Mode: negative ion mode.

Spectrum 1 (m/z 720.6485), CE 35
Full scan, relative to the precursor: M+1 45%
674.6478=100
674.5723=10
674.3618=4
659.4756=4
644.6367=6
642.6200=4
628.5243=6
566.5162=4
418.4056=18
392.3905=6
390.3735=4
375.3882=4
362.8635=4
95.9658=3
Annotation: Ion formula C45H86NO5-; adduct and structure open. Likely class: Sphingolipids. Retention time: 10.4 min.
Peak formulas, by exact mass: 390.3735: C26H48NO-; 392.3905: C26H50NO-; 418.4056: C28H52NO-; 566.5162: C35H68NO4- loss of C10H18O; 642.6200: C43H80NO2- loss of C2H6O3; 644.6367: C43H82NO2- loss of C2H4O3; 674.6478: C44H84NO3- loss of CH2O2

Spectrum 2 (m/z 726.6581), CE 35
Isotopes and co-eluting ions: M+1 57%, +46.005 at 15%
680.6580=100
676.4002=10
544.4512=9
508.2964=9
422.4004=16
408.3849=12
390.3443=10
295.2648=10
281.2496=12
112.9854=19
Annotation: Ion C44H88NO6-, likely [M+HCOO]- of C43H87NO4; structure open. Likely class: Sphingolipids. Retention time: 10.4 min.
Peak formulas, by exact mass: 281.2496: C18H33O2-; 295.2648: C19H35O2-; 408.3849: C26H50NO2-; 422.4004: C27H52NO2-; 544.4512: C31H62NO6- loss of C13H26; 680.6580: C43H86NO4- loss of CH2O2

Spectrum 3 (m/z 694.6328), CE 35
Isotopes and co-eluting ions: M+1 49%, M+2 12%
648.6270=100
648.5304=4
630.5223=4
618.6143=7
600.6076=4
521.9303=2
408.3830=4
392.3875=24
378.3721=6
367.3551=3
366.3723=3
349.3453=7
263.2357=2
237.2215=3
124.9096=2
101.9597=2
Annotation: Ion formula C43H84NO5-; adduct and structure open. Likely class: Sphingolipids. Retention time: 10.4 min.
Peak formulas, by exact mass: 349.3453: C24H45O-; 378.3721: C25H48NO-; 392.3875: C26H50NO-; 618.6143: C41H80NO2- loss of C2H4O3; 648.6270: C42H82NO3- loss of CH2O2

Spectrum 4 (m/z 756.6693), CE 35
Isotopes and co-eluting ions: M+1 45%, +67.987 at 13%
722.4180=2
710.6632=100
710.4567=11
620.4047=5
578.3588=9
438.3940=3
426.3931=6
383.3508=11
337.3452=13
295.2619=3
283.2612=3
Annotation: Ion formula C45H90NO7-; adduct and structure open. Retention time: 10.4 min.
Peak formulas, by exact mass: 337.3452: C23H45O-; 383.3508: C24H47O3-; 426.3931: C26H52NO3-; 710.6632: C44H88NO5- loss of CH2O2

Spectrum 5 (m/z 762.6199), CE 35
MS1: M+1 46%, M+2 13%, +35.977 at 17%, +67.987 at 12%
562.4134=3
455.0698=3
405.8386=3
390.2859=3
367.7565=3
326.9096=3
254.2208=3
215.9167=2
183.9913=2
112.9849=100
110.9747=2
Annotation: Ion formula C44H85NNaO7-; adduct and structure open. Another ion of the same compound would help confirm this. Retention time: 10.4 min.
Peak formulas, by exact mass: 112.9849: C2H2NaO4-

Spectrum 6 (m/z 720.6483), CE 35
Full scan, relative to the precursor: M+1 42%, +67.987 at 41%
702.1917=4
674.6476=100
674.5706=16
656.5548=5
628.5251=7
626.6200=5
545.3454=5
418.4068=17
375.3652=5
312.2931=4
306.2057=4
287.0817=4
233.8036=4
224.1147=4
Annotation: Ion formula C45H86NO5-; adduct and structure open. Retention time: 10.5 min.
Peak formulas, by exact mass: 306.2057: C18H28NO3-; 375.3652: C26H47O-; 418.4068: C28H52NO-; 626.6200: C43H80NO- loss of C2H6O4; 674.6476: C44H84NO3- loss of CH2O2

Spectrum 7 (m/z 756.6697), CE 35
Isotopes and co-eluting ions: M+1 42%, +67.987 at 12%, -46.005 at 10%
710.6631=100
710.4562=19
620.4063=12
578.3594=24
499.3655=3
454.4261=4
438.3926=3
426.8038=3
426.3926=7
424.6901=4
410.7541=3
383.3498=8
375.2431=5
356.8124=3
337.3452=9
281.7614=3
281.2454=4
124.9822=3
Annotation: Ion formula C45H90NO7-; adduct and structure open. Likely class: Sphingolipids. Retention time: 10.5 min.
Peak formulas, by exact mass: 337.3452: C23H45O-; 383.3498: C24H47O3-; 426.3926: C26H52NO3-; 710.6631: C44H88NO5- loss of CH2O2

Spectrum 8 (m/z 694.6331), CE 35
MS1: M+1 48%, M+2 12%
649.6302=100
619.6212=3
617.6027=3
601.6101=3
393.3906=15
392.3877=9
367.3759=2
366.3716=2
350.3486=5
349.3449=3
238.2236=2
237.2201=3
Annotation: Ion formula C43H84NO5-; adduct and structure open. Likely class: Sphingolipids. Retention time: 10.5 min.
Peak formulas, by exact mass: 392.3877: C26H50NO-

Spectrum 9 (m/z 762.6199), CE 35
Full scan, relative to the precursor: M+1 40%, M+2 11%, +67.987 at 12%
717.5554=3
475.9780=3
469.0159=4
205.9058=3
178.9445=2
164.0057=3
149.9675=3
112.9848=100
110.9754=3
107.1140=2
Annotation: Ion formula C44H85NNaO7-; adduct and structure open. Another ion of the same compound would help confirm this. Retention time: 10.5 min.
Peak formulas, by exact mass: 112.9848: C2H2NaO4-

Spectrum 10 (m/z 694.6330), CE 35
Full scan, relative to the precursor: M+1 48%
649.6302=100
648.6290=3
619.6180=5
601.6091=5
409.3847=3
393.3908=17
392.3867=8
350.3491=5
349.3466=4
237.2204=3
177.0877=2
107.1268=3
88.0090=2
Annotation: Ion formula C43H84NO5-; adduct and structure open. Likely class: Sphingolipids. Retention time: 10.5 min.
Peak formulas, by exact mass: 392.3867: C26H50NO-

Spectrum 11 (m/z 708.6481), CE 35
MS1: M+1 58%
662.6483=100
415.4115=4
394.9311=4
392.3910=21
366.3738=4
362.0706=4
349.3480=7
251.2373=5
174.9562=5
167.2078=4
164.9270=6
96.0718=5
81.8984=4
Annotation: Ion C44H86NO5-, likely [M+HCOO]- of C43H85NO3; structure open. Likely class: Sphingolipids. Retention time: 10.6 min.
Peak formulas, by exact mass: 251.2373: C17H31O-; 349.3480: C24H45O-; 366.3738: C24H48NO-; 392.3910: C26H50NO-; 415.4115: C26H55O3-; 662.6483: C43H84NO3- loss of CH2O2

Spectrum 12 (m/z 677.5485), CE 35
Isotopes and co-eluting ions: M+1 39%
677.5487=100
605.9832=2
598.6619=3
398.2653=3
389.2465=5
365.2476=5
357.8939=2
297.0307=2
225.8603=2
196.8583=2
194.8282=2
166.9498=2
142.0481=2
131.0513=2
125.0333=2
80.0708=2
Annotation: Unknown. Retention time: 10.6 min.

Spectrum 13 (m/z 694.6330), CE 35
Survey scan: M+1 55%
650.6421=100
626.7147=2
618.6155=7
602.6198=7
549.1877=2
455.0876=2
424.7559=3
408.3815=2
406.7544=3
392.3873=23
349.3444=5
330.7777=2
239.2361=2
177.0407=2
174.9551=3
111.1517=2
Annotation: Ion formula C43H84NO5-; adduct and structure open. Retention time: 10.6 min.
Peak formulas, by exact mass: 349.3444: C24H45O-; 392.3873: C26H50NO-; 602.6198: C41H80NO- loss of C2H4O4; 618.6155: C41H80NO2- loss of C2H4O3; 650.6421: C42H84NO3- loss of CO2

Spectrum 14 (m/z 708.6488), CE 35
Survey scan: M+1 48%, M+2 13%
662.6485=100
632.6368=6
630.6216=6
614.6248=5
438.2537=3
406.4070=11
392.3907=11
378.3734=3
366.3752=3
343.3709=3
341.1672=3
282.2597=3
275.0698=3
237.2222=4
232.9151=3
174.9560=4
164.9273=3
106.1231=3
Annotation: Ion formula C44H86NO5-; adduct and structure open. Likely class: Sphingolipids. Retention time: 10.7 min.
Peak formulas, by exact mass: 237.2222: C16H29O-; 392.3907: C26H50NO-; 406.4070: C27H52NO-; 614.6248: C42H80NO- loss of C2H6O4; 630.6216: C42H80NO2- loss of C2H6O3; 632.6368: C42H82NO2- loss of C2H4O3; 662.6485: C43H84NO3- loss of CH2O2

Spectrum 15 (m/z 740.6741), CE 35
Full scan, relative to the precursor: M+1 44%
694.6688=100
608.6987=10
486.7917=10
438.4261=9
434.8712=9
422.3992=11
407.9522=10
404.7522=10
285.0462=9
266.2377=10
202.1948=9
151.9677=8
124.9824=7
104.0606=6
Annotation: Ion formula C45H90NO6-; adduct and structure open. Retention time: 10.7 min.
Peak formulas, by exact mass: 422.3992: C27H52NO2-; 438.4261: C28H56NO2-; 694.6688: C44H88NO4- loss of CH2O2

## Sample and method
Organism: Homo sapiens
Instrument: Obitrap ID-X Tribrid
Clinical group: deceased body donor
Method: HILIC, negative ESI, metabolomics
Time: 790 days post-mortem
Material: tibial bone
Decomposition stage: Skeletonised
Data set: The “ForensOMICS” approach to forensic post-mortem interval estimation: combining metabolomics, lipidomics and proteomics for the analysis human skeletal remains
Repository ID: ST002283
